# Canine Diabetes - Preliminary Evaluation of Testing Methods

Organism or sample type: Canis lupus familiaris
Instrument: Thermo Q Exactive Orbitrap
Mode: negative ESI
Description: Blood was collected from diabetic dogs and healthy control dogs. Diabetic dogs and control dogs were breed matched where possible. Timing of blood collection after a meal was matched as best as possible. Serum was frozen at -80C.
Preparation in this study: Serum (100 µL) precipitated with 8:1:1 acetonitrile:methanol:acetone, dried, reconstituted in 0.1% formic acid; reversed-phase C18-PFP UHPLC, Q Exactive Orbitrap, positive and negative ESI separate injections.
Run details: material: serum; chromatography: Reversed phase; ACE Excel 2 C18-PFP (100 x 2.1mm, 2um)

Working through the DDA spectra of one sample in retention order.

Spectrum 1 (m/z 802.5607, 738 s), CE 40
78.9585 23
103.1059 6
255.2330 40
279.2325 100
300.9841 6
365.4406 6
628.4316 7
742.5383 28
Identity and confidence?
Level 3: PC 16:0_18:2 | C42H80NO8P | [M+HCOO]-.
Annotated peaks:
78.9585 O3P-
255.2330 C16H31O2-
279.2325 C18H31O2-
742.5383 C41H77NO8P- (loss of C2H4O2)

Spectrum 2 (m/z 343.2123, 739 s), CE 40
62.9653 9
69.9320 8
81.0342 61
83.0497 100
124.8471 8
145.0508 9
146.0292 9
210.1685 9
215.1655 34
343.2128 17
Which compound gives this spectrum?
C18H31O6-; most likely C18H32O6 as [M-H]-. No structure assigned. Confidence 0.97.
Structure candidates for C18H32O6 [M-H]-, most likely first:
O=C(O)CCCCCCCCCCCOC(=O)CCCCC(=O)O (in silico): 16%
none of these: 84%
Annotated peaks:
81.0342 C5H5O-
83.0497 C5H7O-
145.0508 C6H9O4- (loss of C12H22O2)
215.1655 C12H23O3- (loss of C6H8O3)
343.2128 C18H31O6- (precursor)

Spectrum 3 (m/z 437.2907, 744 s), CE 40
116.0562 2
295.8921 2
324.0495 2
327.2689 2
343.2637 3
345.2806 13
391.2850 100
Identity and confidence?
The ion is C25H41O6-. Confidence 1.00.
Annotated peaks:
345.2806 C23H37O2- (loss of C2H4O4)
391.2850 C24H39O4- (loss of CH2O2)

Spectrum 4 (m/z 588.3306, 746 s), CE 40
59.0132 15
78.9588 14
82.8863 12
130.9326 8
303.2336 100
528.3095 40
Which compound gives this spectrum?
Fragments are those of a lysophosphatidylcholine. Mass fits LPC 20:4, C28H50NO7P, as [M+HCOO]-.
Annotated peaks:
59.0132 C2H3O2-
78.9588 O3P-
303.2336 C20H31O2-
528.3095 C27H47NO7P- (loss of C2H4O2)

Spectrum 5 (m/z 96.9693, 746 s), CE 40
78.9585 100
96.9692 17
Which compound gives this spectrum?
The ion is H2O4P-. Possibly formed in the source. Confidence 0.98.
Annotated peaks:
78.9585 O3P- (loss of H2O)
96.9692 H2O4P- (precursor)

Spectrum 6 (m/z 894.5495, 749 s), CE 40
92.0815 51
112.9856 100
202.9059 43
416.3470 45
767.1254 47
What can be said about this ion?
No annotation.

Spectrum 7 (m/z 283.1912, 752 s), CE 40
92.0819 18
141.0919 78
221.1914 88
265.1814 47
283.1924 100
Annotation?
The ion is C16H27O4-. Confidence 0.99.
Annotated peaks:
141.0919 C8H13O2- (loss of C8H14O2)
221.1914 C15H25O- (loss of CH2O3)
265.1814 C16H25O3- (loss of H2O)
283.1924 C16H27O4- (precursor)

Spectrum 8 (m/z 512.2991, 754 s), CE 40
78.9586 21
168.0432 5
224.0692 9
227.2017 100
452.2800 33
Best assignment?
lysophosphatidylcholine; LPC 14:0; C22H46NO7P; [M+HCOO]-. Branching and the place of the chain on the backbone are not determined.
Annotated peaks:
78.9586 O3P-
168.0432 C4H11NO4P-
224.0692 C7H15NO5P-
227.2017 C14H27O2-

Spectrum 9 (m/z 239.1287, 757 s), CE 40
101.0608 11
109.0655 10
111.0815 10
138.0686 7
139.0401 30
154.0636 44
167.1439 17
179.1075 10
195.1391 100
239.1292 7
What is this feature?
The ion is C13H19O4-. Confidence 0.99.
Annotated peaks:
101.0608 C5H9O2- (loss of C8H10O2)
109.0655 C7H9O- (loss of C6H10O3)
111.0815 C7H11O- (loss of C6H8O3)
139.0401 C7H7O3- (loss of C6H12O)
154.0636 C8H10O3-•
167.1439 C11H19O- (loss of C2O3)
179.1075 C11H15O2- (loss of C2H4O2)
195.1391 C12H19O2- (loss of CO2)
239.1292 C13H19O4- (precursor)

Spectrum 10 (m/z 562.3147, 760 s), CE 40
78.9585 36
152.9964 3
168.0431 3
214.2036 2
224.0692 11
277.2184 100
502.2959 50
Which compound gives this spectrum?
[M+HCOO]- of LPC 18:3, C26H48NO7P (rule-based lipid annotation).
Annotated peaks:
78.9585 O3P-
224.0692 C7H15NO5P-
277.2184 C18H29O2-

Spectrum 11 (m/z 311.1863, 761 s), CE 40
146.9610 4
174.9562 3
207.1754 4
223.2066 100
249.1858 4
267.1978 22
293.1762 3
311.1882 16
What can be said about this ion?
C17H27O5-; most likely C17H28O5 as [M-H]-. No structure assigned. Confidence 0.99.
Structure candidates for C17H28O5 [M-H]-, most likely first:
11-(2-hydroxy-3,4-dimethyl-5-oxofuran-2-yl)undecanoic acid, CC1=C(C)C(O)(CCCCCCCCCCC(=O)O)OC1=O: 30%
COC(C)(C)CCCC(C)CC=C(C(=O)O)C(C)=CC(=O)O: 7%
none of these: 63%
Annotated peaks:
223.2066 C15H27O- (loss of C2O4)
249.1858 C16H25O2- (loss of CH2O3)
311.1882 C17H27O5- (precursor)

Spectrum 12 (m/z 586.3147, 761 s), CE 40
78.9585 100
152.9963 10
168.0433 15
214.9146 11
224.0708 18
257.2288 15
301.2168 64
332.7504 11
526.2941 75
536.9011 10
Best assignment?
[M+HCOO]- of LPC 20:5, C28H48NO7P (rule-based lipid annotation). The chain is known only by its carbons and double bonds.
Annotated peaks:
78.9585 O3P-
152.9963 C3H6O5P-
168.0433 C4H11NO4P-
301.2168 C20H29O2-
526.2941 C27H45NO7P- (loss of C2H4O2)

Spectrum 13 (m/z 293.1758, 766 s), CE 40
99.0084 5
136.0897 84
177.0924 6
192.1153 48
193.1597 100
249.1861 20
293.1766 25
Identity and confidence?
C17H25O4-; most likely C17H26O4 as [M-H]-. No structure assigned. Confidence 0.98.
Annotated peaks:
99.0084 C4H3O3- (loss of C13H22O)
136.0897 C9H12O-•
177.0924 C11H13O2- (loss of C6H12O2)
192.1153 C12H16O2-•
193.1597 C13H21O- (loss of C4H4O3)
249.1861 C16H25O2- (loss of CO2)
293.1766 C17H25O4- (precursor)

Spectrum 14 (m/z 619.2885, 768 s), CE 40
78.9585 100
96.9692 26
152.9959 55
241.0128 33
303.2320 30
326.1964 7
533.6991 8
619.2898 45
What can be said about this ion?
Level 3: LPI 20:4 | C29H49O12P | [M-H]-. Double-bond position and branching are not determined.
Annotated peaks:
78.9585 O3P-
96.9692 H2O4P-
152.9959 C3H6O5P-
241.0128 C6H10O8P-
619.2898 C29H48O12P- (precursor)

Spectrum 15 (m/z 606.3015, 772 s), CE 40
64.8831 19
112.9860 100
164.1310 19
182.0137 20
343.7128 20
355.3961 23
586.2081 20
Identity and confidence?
No confident match or formula.

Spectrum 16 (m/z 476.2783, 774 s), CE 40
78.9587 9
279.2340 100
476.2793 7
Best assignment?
Lipid: LPE 18:2 (C23H44NO7P, [M-H]-).
Annotated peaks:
78.9587 O3P-
279.2340 C18H31O2- (loss of C5H12NO5P)
476.2793 C23H43NO7P- (precursor)

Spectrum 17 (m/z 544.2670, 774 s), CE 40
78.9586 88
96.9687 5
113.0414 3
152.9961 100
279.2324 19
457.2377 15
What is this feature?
[M-H]- of LPS 20:4, C26H44NO9P. Confidence 0.95.
Annotated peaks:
78.9586 O3P-
152.9961 C3H6O5P-
279.2324 C18H31O2-
457.2377 C23H38O7P- (loss of C3H5NO2)

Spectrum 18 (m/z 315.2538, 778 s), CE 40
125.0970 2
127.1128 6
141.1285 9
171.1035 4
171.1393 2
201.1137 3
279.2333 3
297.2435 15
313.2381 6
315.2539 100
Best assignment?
Neutral formula C18H36O4 ([M-H]-); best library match 9,10-Dihydroxystearic acid, SMILES CCCCCCCCC(O)C(O)CCCCCCCC(=O)O. Lipid shorthand: FA 18:0;O2. Branching and double-bond position are not determined by this spectrum.
Annotated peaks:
127.1128 C8H15O- (loss of C10H20O3)
141.1285 C9H17O- (loss of C9H18O3)
171.1035 C9H15O3- (loss of C9H20O)
171.1393 C10H19O2- (loss of C8H16O2)
201.1137 C10H17O4- (loss of C8H18)
279.2333 C18H31O2- (loss of 2 H2O)
297.2435 C18H33O3- (loss of H2O)
315.2539 C18H35O4- (precursor)

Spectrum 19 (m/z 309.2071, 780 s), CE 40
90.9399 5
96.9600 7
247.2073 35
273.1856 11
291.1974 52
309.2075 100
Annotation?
C18H29O4-; most likely C18H30O4 as [M-H]-. No structure assigned. Confidence 0.97.
Annotated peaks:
247.2073 C17H27O- (loss of CH2O3)
273.1856 C18H25O2- (loss of 2 H2O)
291.1974 C18H27O3- (loss of H2O)
309.2075 C18H29O4- (precursor)

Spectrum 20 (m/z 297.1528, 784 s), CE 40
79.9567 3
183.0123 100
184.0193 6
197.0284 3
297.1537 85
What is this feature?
C16H25O3S-; most likely C16H26O3S as [M-H]-. No structure assigned. Confidence 1.00.
Structure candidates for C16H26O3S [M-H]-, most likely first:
4-decan-3-ylbenzenesulfonic acid, CCCCCCCC(CC)c1ccc(S(=O)(=O)O)cc1: 19%
4-decan-2-ylbenzenesulfonic acid, CCCCCCCCC(C)c1ccc(S(=O)(=O)O)cc1: 7%
4-decylbenzenesulfonic acid, CCCCCCCCCCc1ccc(S(=O)(=O)O)cc1: 5%
4-decan-5-ylbenzenesulfonic acid, CCCCCC(CCCC)c1ccc(S(=O)(=O)O)cc1: 4%
C10-LAS, CCCCCCC(CCC)c1ccc(S(=O)(=O)O)cc1: 4%
none of these: 61%
Annotated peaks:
183.0123 C8H7O3S- (loss of C8H18)
297.1537 C16H25O3S- (precursor)

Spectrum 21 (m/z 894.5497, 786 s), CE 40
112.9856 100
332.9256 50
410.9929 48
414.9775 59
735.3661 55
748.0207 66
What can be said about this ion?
Unassigned.

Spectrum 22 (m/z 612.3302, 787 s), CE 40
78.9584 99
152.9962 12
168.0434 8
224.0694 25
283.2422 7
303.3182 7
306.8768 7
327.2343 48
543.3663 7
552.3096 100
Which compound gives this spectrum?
Level 3: LPC 22:6 | C30H50NO7P | [M+HCOO]-.
Annotated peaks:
78.9584 O3P-
152.9962 C3H6O5P-
168.0434 C4H11NO4P-
224.0694 C7H15NO5P-
552.3096 C29H47NO7P- (loss of C2H4O2)

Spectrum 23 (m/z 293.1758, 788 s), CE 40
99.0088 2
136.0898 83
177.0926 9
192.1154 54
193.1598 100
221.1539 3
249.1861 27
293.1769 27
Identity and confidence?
The ion is C17H25O4-. Confidence 1.00.
Annotated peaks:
136.0898 C9H12O-•
177.0926 C11H13O2- (loss of C6H12O2)
192.1154 C12H16O2-•
193.1598 C13H21O- (loss of C4H4O3)
249.1861 C16H25O2- (loss of CO2)
293.1769 C17H25O4- (precursor)

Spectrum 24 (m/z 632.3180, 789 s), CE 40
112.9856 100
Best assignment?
The ion is C28H52NNaO11P-. This ion alone may not settle the call. Confidence 0.94.
Annotated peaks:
112.9856 C2H2NaO4-

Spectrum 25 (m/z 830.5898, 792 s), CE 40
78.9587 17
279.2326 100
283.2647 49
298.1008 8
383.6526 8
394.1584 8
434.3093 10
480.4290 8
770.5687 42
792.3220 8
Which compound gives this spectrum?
Fragments are those of a phosphatidylcholine. Mass fits PC 18:0_18:2, C44H84NO8P, as [M+HCOO]-.
Annotated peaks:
78.9587 O3P-
279.2326 C18H31O2-
283.2647 C18H35O2-
394.1584 C23H25NO3P-
770.5687 C43H81NO8P- (loss of C2H4O2)

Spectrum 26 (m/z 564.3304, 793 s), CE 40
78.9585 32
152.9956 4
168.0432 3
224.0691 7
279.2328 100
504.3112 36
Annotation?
lysophosphatidylcholine; LPC 18:2; C26H50NO7P; [M+HCOO]-. Double-bond position and branching are not determined.
Annotated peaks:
78.9585 O3P-
224.0691 C7H15NO5P-
279.2328 C18H31O2-
504.3112 C25H47NO7P- (loss of C2H4O2)

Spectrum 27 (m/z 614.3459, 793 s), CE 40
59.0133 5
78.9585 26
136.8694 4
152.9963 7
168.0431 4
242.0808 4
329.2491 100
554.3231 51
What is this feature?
LPC 22:5, C30H52NO7P, [M+HCOO]-; lysophosphatidylcholine by its class-specific fragments.
Annotated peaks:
59.0133 C2H3O2-
78.9585 O3P-
152.9963 C3H6O5P-
168.0431 C4H11NO4P-
329.2491 C22H33O2-

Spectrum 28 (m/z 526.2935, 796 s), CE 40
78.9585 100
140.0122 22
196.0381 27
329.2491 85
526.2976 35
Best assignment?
The ion is C27H45NO7P-. Confidence 0.99.
Annotated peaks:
78.9585 O3P-
140.0122 C2H7NO4P-
196.0381 C5H11NO5P-
329.2491 C22H33O2- (loss of C5H12NO5P)
526.2976 C27H45NO7P- (precursor)

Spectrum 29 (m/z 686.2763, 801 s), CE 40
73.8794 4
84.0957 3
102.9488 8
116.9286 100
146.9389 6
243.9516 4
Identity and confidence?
Not annotated.

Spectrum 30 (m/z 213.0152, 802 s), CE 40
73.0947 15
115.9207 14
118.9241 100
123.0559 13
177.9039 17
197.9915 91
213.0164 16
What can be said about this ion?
No annotation.

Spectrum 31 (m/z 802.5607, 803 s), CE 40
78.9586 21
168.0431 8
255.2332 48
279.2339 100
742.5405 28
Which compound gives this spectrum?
Lipid: PC 16:0_18:2 (C42H80NO8P, [M+HCOO]-).
Annotated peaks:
78.9586 O3P-
168.0431 C4H11NO4P-
255.2332 C16H31O2-
279.2339 C18H31O2-
742.5405 C41H77NO8P- (loss of C2H4O2)

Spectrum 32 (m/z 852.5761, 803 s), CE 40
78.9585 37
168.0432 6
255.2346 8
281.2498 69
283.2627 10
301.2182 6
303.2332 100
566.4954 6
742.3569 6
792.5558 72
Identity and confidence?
PC 18:1_20:4, C46H82NO8P, [M+HCOO]-; phosphatidylcholine by its class-specific fragments.
Annotated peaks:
78.9585 O3P-
168.0432 C4H11NO4P-
301.2182 C20H29O2-
303.2332 C20H31O2-
566.4954 C38H64NO2-
792.5558 C45H79NO8P- (loss of C2H4O2)

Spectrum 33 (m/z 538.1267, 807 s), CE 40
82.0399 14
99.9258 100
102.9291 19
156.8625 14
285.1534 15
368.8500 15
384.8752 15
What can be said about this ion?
Unassigned.

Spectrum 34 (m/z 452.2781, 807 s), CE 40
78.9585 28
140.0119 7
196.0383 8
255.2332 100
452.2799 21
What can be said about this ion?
Fragments are those of a lysophosphatidylethanolamine. Mass fits LPE 16:0, C21H44NO7P, as [M-H]-. The spectrum gives chain length, not branching or attachment site.
Annotated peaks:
78.9585 O3P-
140.0119 C2H7NO4P-
196.0383 C5H11NO5P-
255.2332 C16H31O2- (loss of C5H12NO5P)
452.2799 C21H43NO7P- (precursor)

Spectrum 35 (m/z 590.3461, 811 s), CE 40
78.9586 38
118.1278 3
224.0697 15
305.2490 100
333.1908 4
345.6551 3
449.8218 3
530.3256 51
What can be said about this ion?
[M+HCOO]- of LPC 20:3, C28H52NO7P (rule-based lipid annotation).
Annotated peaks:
78.9586 O3P-
224.0697 C7H15NO5P-
305.2490 C20H33O2-
530.3256 C27H49NO7P- (loss of C2H4O2)

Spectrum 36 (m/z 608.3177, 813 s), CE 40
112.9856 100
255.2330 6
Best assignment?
The ion is C26H52NNaO11P-. This ion alone may not settle the call. Confidence 0.97.
Annotated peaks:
112.9856 C2H2NaO4-
255.2330 C16H31O2-

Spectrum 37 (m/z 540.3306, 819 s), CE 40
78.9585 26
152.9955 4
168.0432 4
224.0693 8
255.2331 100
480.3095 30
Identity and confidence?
Lipid: LPC 16:0 (C24H50NO7P, [M+HCOO]-).
Annotated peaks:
78.9585 O3P-
168.0432 C4H11NO4P-
224.0693 C7H15NO5P-
255.2331 C16H31O2-
480.3095 C23H47NO7P- (loss of C2H4O2)

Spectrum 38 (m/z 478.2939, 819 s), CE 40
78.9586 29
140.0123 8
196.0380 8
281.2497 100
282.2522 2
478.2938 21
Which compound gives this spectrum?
[M-H]- of LPE 18:1, C23H46NO7P (rule-based lipid annotation). The chain is known only by its carbons and double bonds.
Annotated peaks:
78.9586 O3P-
140.0123 C2H7NO4P-
196.0380 C5H11NO5P-
281.2497 C18H33O2- (loss of C5H12NO5P)
478.2938 C23H45NO7P- (precursor)
